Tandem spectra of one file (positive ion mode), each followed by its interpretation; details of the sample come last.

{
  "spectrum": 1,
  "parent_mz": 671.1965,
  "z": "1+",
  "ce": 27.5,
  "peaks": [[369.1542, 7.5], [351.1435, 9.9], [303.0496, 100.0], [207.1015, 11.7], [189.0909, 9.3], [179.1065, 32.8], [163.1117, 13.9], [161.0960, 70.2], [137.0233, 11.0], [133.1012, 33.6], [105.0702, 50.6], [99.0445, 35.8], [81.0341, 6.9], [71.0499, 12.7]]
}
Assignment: Likely formula C33H34O15 ([M+H]+, ion C33H35O15+).
Annotated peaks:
71.0499: C4H7O+
81.0341: C5H5O+
99.0445: C5H7O2+
105.0702: C8H9+
133.1012: C10H13+
137.0233: C7H5O3+
161.0960: C11H13O+
163.1117: C11H15O+
179.1065: C11H15O2+
189.0909: C12H13O2+
207.1015: C12H15O3+
303.0496: C15H11O7+
351.1435: C18H23O7+
369.1542: C18H25O8+

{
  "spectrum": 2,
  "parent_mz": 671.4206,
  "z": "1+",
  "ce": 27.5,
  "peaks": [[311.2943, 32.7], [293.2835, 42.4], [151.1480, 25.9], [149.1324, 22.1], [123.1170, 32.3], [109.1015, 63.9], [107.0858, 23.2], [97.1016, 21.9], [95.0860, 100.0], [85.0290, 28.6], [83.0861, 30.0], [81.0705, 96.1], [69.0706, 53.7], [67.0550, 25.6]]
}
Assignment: Likely formula C32H62O14 ([M+H]+, ion C32H63O14+).
Annotated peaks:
67.0550: C5H7+
69.0706: C5H9+
81.0705: C6H9+
83.0861: C6H11+
85.0290: C4H5O2+
95.0860: C7H11+
97.1016: C7H13+
107.0858: C8H11+
109.1015: C8H13+
123.1170: C9H15+
149.1324: C11H17+
151.1480: C11H19+
293.2835: C20H37O+
311.2943: C20H39O2+

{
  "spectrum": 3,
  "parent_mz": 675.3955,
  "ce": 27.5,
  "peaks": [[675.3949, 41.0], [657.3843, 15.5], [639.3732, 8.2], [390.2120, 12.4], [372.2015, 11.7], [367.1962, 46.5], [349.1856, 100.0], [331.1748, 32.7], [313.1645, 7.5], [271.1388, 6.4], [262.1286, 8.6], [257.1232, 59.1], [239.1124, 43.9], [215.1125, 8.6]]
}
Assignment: Unassigned.

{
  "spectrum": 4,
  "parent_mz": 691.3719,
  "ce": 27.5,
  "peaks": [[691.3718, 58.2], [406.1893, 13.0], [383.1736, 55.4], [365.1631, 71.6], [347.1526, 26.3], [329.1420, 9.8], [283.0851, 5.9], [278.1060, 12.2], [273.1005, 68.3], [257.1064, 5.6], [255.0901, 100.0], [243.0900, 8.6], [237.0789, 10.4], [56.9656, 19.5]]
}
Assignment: No confident match or formula.

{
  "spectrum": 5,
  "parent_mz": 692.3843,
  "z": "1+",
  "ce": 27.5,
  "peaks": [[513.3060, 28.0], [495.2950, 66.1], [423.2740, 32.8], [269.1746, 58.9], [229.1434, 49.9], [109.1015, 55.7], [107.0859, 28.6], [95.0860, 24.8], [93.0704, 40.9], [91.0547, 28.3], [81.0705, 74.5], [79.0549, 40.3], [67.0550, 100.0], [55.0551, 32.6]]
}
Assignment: Likely formula C33H54O14 ([M+NH4]+, ion C33H58NO14+).
Annotated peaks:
55.0551: C4H7+
67.0550: C5H7+
79.0549: C6H7+
81.0705: C6H9+
91.0547: C7H7+
93.0704: C7H9+
95.0860: C7H11+
107.0859: C8H11+
109.1015: C8H13+
229.1434: C12H21O4+
269.1746: C15H25O4+
423.2740: C24H39O6+
495.2950: C27H43O8+
513.3060: C27H45O9+

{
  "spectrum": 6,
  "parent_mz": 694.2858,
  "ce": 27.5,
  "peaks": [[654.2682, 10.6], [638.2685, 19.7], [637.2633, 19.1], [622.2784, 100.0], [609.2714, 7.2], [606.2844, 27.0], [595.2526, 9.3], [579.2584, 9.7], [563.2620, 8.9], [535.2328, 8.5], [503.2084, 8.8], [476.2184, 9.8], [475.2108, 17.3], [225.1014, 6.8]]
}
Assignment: Unknown.

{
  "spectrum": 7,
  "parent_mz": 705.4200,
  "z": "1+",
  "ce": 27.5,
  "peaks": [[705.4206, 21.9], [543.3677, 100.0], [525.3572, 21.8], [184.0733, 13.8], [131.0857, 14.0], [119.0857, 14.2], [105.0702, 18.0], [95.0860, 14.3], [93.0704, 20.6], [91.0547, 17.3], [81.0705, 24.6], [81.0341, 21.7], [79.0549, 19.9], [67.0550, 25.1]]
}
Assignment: Ion formula C39H61O11+; adduct and structure open.
Annotated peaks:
67.0550: C5H7+
79.0549: C6H7+
81.0341: C5H5O+
81.0705: C6H9+
91.0547: C7H7+
93.0704: C7H9+
95.0860: C7H11+
105.0702: C8H9+
119.0857: C9H11+
131.0857: C10H11+
184.0733: C9H12O4+•
525.3572: C33H49O5+
543.3677: C33H51O6+
705.4206: C39H61O11+ precursor

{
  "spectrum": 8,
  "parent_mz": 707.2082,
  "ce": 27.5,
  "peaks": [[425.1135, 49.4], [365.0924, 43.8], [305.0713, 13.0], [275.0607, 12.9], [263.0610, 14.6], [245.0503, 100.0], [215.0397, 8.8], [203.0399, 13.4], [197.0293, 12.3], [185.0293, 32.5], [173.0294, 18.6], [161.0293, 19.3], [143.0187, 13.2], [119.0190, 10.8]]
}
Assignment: No confident match or formula.

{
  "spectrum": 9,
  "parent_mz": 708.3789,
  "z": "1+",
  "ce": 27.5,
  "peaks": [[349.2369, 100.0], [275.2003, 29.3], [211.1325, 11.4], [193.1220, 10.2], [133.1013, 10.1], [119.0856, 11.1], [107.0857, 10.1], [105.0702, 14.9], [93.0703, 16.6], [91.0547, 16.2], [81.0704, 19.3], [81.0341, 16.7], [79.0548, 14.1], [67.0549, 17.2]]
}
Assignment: Likely formula C33H54O15 ([M+NH4]+, ion C33H58NO15+).
Structure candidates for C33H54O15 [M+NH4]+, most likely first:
CCC=CCC1C(=O)C=CC1CCCCCCCC(=O)OC(CO)COC1OC(COC2OC(CO)C(O)C(O)C2O)C(O)C(O)C1O: 0.05
CCC=CCC1C(=O)C=CC1CCCCCCCC(=O)OCC(O)COC1OC(COC2OC(CO)C(O)C(O)C2O)C(O)C(O)C1O (in silico): 0.05
something else: 0.90
Annotated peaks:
67.0549: C5H7+
79.0548: C6H7+
81.0341: C5H5O+
81.0704: C6H9+
91.0547: C7H7+
93.0703: C7H9+
105.0702: C8H9+
107.0857: C8H11+
119.0856: C9H11+
133.1013: C10H13+
193.1220: C12H17O2+
211.1325: C12H19O3+
275.2003: C18H27O2+
349.2369: C21H33O4+

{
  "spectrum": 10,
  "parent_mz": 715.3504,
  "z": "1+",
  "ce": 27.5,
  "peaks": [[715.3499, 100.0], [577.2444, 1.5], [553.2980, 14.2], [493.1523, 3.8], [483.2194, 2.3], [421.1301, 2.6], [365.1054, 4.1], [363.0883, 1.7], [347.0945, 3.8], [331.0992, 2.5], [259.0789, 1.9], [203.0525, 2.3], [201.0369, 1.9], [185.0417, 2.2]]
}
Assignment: Likely formula C33H56O15 ([M+Na]+, ion C33H56NaO15+).
Annotated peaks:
185.0417: C6H10NaO5+
201.0369: C6H10NaO6+
203.0525: C6H12NaO6+
259.0789: C9H16NaO7+
331.0992: C12H20NaO9+
347.0945: C12H20NaO10+
365.1054: C12H22NaO11+
483.2194: C22H36NaO10+
493.1523: C18H30NaO14+
553.2980: C27H46NaO10+
715.3499: C33H56NaO15+ precursor

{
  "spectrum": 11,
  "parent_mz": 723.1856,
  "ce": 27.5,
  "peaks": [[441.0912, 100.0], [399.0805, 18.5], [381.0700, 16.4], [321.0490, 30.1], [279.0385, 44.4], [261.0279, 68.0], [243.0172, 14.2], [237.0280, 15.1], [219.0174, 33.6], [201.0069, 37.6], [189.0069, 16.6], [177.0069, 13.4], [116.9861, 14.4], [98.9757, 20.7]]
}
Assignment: Unknown.

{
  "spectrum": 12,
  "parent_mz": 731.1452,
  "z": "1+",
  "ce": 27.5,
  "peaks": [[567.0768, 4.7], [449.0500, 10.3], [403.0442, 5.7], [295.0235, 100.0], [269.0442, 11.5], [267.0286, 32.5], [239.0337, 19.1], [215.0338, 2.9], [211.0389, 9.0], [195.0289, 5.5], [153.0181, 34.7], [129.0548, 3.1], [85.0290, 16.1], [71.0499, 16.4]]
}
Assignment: Ion C33H31O19+; neutral C33H30O19, RDBE 19; structure open.
Annotated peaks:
71.0499: C4H7O+
85.0290: C4H5O2+
153.0181: C7H5O4+
195.0289: C9H7O5+
211.0389: C13H7O3+
269.0442: C15H9O5+
449.0500: C23H13O10+
567.0768: C27H19O14+

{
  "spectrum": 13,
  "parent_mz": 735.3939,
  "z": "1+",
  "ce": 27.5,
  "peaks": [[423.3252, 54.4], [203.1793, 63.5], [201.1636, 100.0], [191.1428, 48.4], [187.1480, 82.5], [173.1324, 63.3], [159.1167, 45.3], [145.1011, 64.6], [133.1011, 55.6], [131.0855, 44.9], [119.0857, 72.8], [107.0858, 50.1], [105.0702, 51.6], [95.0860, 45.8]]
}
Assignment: Ion formula C39H59O13+; adduct and structure open.
Annotated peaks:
95.0860: C7H11+
105.0702: C8H9+
107.0858: C8H11+
119.0857: C9H11+
131.0855: C10H11+
133.1011: C10H13+
145.1011: C11H13+
159.1167: C12H15+
173.1324: C13H17+
187.1480: C14H19+
191.1428: C13H19O+
201.1636: C15H21+
203.1793: C15H23+
423.3252: C29H43O2+

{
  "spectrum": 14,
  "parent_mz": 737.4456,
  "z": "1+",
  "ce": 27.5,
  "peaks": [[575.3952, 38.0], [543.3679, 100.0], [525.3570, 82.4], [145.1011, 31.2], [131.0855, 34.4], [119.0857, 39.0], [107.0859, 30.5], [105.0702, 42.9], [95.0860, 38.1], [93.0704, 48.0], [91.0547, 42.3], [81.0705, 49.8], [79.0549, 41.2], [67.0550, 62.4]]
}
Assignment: Ion formula C40H65O12+; adduct and structure open.
Annotated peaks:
67.0550: C5H7+
79.0549: C6H7+
81.0705: C6H9+
91.0547: C7H7+
93.0704: C7H9+
95.0860: C7H11+
105.0702: C8H9+
107.0859: C8H11+
119.0857: C9H11+
131.0855: C10H11+
145.1011: C11H13+
525.3570: C33H49O5+
543.3679: C33H51O6+
575.3952: C34H55O7+

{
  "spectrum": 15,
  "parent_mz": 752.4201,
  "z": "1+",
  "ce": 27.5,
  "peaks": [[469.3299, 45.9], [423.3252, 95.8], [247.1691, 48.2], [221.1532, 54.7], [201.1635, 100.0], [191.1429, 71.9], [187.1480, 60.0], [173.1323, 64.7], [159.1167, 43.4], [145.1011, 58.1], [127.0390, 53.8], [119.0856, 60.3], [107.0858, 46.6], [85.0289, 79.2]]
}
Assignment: Likely formula C39H58O13 ([M+NH4]+, ion C39H62NO13+).
Annotated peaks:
85.0289: C4H5O2+
107.0858: C8H11+
119.0856: C9H11+
127.0390: C6H7O3+
145.1011: C11H13+
159.1167: C12H15+
173.1323: C13H17+
187.1480: C14H19+
191.1429: C13H19O+
201.1635: C15H21+
221.1532: C14H21O2+
247.1691: C16H23O2+
423.3252: C29H43O2+
469.3299: C30H45O4+

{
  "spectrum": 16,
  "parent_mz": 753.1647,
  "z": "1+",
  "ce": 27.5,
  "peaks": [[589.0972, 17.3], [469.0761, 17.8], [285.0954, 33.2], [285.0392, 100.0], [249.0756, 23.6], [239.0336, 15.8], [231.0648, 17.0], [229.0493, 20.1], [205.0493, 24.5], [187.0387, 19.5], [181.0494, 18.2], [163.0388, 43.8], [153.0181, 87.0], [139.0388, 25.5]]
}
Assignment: Likely formula C36H32O18 ([M+H]+, ion C36H33O18+).
Annotated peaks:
139.0388: C7H7O3+
153.0181: C7H5O4+
163.0388: C9H7O3+
181.0494: C9H9O4+
187.0387: C11H7O3+
205.0493: C11H9O4+
229.0493: C13H9O4+
231.0648: C13H11O4+
249.0756: C13H13O5+
285.0392: C15H9O6+
469.0761: C23H17O11+
589.0972: C30H21O13+

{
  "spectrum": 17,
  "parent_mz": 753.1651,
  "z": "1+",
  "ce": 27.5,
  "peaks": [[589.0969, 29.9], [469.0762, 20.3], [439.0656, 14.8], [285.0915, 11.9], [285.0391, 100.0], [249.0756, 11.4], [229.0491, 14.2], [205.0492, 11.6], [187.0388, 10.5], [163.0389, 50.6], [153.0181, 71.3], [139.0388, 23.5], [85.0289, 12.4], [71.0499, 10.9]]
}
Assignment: Likely formula C36H32O18 ([M+H]+, ion C36H33O18+).
Annotated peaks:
71.0499: C4H7O+
85.0289: C4H5O2+
139.0388: C7H7O3+
153.0181: C7H5O4+
163.0389: C9H7O3+
187.0388: C11H7O3+
205.0492: C11H9O4+
229.0491: C13H9O4+
249.0756: C13H13O5+
285.0391: C15H9O6+
285.0915: C20H13O2+
439.0656: C22H15O10+
469.0762: C23H17O11+
589.0969: C30H21O13+

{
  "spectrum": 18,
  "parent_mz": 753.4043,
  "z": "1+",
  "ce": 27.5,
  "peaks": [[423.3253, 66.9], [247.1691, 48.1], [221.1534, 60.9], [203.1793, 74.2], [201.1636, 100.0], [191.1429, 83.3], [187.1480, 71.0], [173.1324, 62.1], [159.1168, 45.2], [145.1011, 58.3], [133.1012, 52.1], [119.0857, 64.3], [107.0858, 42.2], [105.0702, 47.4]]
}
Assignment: Likely formula C39H60O14 ([M+H]+, ion C39H61O14+).
Annotated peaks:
105.0702: C8H9+
107.0858: C8H11+
119.0857: C9H11+
133.1012: C10H13+
145.1011: C11H13+
159.1168: C12H15+
173.1324: C13H17+
187.1480: C14H19+
191.1429: C13H19O+
201.1636: C15H21+
203.1793: C15H23+
221.1534: C14H21O2+
247.1691: C16H23O2+
423.3253: C29H43O2+

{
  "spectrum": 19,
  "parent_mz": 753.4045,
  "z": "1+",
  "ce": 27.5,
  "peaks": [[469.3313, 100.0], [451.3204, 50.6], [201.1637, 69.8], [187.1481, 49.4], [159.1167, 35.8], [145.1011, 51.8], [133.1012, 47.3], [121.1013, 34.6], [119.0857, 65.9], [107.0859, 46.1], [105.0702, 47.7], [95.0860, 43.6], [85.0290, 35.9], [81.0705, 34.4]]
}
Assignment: Likely formula C39H60O14 ([M+H]+, ion C39H61O14+).
Annotated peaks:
81.0705: C6H9+
85.0290: C4H5O2+
95.0860: C7H11+
105.0702: C8H9+
107.0859: C8H11+
119.0857: C9H11+
121.1013: C9H13+
133.1012: C10H13+
145.1011: C11H13+
159.1167: C12H15+
187.1481: C14H19+
201.1637: C15H21+
451.3204: C30H43O3+
469.3313: C30H45O4+

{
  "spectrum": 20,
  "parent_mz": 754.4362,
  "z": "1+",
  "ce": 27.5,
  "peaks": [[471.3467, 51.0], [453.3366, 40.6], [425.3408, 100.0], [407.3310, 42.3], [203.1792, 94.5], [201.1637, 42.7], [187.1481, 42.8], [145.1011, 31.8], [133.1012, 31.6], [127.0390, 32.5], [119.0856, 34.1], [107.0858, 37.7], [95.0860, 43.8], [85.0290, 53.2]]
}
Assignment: Likely formula C39H60O13 ([M+NH4]+, ion C39H64NO13+).
Annotated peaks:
85.0290: C4H5O2+
95.0860: C7H11+
107.0858: C8H11+
119.0856: C9H11+
127.0390: C6H7O3+
133.1012: C10H13+
145.1011: C11H13+
187.1481: C14H19+
201.1637: C15H21+
203.1792: C15H23+
407.3310: C29H43O+
425.3408: C29H45O2+
453.3366: C30H45O3+
471.3467: C30H47O4+

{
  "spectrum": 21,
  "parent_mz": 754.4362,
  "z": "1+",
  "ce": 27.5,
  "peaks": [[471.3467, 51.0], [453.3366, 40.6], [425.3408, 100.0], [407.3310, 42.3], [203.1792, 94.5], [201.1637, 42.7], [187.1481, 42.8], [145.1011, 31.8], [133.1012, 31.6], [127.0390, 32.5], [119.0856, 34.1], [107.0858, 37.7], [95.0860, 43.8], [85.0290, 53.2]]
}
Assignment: Likely formula C39H60O13 ([M+NH4]+, ion C39H64NO13+).
Annotated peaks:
85.0290: C4H5O2+
95.0860: C7H11+
107.0858: C8H11+
119.0856: C9H11+
127.0390: C6H7O3+
133.1012: C10H13+
145.1011: C11H13+
187.1481: C14H19+
201.1637: C15H21+
203.1792: C15H23+
407.3310: C29H43O+
425.3408: C29H45O2+
453.3366: C30H45O3+
471.3467: C30H47O4+

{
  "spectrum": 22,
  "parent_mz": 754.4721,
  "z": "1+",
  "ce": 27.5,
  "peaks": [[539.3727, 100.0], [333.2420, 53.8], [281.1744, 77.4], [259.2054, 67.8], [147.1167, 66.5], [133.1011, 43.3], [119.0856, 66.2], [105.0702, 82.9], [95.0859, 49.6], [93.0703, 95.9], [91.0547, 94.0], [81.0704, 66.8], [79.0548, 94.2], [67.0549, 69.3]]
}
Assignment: Formula C40H64O12 ([M+NH4]+), rings plus double bonds: 9. No structure assigned.
Annotated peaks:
67.0549: C5H7+
79.0548: C6H7+
81.0704: C6H9+
91.0547: C7H7+
93.0703: C7H9+
95.0859: C7H11+
105.0702: C8H9+
119.0856: C9H11+
133.1011: C10H13+
147.1167: C11H15+
259.2054: C18H27O+
281.1744: C16H25O4+
333.2420: C21H33O3+

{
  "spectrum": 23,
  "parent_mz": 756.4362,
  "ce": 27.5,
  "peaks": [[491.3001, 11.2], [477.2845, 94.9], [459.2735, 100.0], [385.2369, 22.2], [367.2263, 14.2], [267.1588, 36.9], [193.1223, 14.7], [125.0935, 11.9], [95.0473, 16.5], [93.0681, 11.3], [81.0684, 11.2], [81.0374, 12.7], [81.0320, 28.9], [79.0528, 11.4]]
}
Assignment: Unassigned.

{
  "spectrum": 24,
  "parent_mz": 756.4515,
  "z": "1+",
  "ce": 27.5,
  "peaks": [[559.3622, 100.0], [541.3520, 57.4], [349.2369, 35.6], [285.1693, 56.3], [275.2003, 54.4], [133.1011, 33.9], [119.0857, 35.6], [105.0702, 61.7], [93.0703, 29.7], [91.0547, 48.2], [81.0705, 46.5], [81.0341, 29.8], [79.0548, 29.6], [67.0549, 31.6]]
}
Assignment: Likely formula C39H62O13 ([M+NH4]+, ion C39H66NO13+).
Annotated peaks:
67.0549: C5H7+
79.0548: C6H7+
81.0341: C5H5O+
81.0705: C6H9+
91.0547: C7H7+
93.0703: C7H9+
105.0702: C8H9+
119.0857: C9H11+
133.1011: C10H13+
275.2003: C18H27O2+
285.1693: C15H25O5+
349.2369: C21H33O4+
559.3622: C33H51O7+

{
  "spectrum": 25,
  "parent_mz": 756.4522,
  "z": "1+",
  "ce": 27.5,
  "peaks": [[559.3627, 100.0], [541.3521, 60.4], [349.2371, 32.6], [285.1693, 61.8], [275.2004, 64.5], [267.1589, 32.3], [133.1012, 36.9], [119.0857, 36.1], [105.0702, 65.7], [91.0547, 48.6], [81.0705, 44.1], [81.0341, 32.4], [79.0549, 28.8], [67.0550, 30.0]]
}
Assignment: Likely formula C39H62O13 ([M+NH4]+, ion C39H66NO13+).
Annotated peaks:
67.0550: C5H7+
79.0549: C6H7+
81.0341: C5H5O+
81.0705: C6H9+
91.0547: C7H7+
105.0702: C8H9+
119.0857: C9H11+
133.1012: C10H13+
267.1589: C15H23O4+
275.2004: C18H27O2+
285.1693: C15H25O5+
349.2371: C21H33O4+
559.3627: C33H51O7+

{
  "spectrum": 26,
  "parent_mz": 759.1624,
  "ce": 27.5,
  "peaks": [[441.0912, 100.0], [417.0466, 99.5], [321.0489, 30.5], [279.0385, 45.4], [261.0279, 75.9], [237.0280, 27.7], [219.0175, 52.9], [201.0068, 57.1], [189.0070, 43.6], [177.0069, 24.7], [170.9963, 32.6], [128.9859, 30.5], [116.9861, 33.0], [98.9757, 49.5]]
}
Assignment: No annotation.

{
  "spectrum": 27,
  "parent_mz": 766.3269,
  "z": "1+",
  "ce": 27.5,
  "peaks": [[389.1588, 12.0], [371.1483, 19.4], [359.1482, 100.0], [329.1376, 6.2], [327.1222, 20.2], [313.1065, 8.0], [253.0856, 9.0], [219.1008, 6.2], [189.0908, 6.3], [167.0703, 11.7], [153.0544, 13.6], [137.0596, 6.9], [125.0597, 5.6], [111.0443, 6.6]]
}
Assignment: Likely formula C37H48O16 ([M+NH4]+, ion C37H52NO16+). Likely class: 2-arylbenzofuran flavonoids.
Annotated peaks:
111.0443: C6H7O2+
125.0597: C7H9O2+
137.0596: C8H9O2+
153.0544: C8H9O3+
167.0703: C9H11O3+
189.0908: C12H13O2+
219.1008: C13H15O3+
253.0856: C16H13O3+
313.1065: C18H17O5+
327.1222: C19H19O5+
329.1376: C19H21O5+
359.1482: C20H23O6+
371.1483: C21H23O6+
389.1588: C21H25O7+

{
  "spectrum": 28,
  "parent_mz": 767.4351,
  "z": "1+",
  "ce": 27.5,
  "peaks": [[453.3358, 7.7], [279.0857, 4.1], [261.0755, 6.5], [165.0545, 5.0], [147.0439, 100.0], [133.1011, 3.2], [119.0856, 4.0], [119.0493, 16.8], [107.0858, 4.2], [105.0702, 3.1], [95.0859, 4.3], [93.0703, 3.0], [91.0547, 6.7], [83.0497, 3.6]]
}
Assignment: Likely formula C44H62O11 ([M+H]+, ion C44H63O11+).
Annotated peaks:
91.0547: C7H7+
95.0859: C7H11+
107.0858: C8H11+
119.0493: C8H7O+
119.0856: C9H11+
147.0439: C9H7O2+
165.0545: C9H9O3+
261.0755: C14H13O5+
279.0857: C14H15O6+
453.3358: C30H45O3+

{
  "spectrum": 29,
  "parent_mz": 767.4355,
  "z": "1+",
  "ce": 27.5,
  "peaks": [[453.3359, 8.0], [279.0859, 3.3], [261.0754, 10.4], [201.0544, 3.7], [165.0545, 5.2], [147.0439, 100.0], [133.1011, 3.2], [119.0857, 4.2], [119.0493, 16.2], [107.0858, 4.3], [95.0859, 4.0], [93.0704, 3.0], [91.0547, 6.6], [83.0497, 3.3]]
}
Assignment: Likely formula C44H62O11 ([M+H]+, ion C44H63O11+).
Annotated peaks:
91.0547: C7H7+
95.0859: C7H11+
107.0858: C8H11+
119.0493: C8H7O+
119.0857: C9H11+
147.0439: C9H7O2+
165.0545: C9H9O3+
261.0754: C14H13O5+
453.3359: C30H45O3+

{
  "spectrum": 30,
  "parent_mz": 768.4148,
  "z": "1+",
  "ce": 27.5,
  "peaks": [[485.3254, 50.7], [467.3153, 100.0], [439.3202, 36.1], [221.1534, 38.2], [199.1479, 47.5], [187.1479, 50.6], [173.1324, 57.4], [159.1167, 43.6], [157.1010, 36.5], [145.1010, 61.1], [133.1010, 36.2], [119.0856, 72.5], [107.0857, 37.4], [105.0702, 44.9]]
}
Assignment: Likely formula C39H58O14 ([M+NH4]+, ion C39H62NO14+).
Annotated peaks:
105.0702: C8H9+
107.0857: C8H11+
119.0856: C9H11+
133.1010: C10H13+
145.1010: C11H13+
157.1010: C12H13+
159.1167: C12H15+
173.1324: C13H17+
187.1479: C14H19+
199.1479: C15H19+
221.1534: C14H21O2+
439.3202: C29H43O3+
467.3153: C30H43O4+
485.3254: C30H45O5+
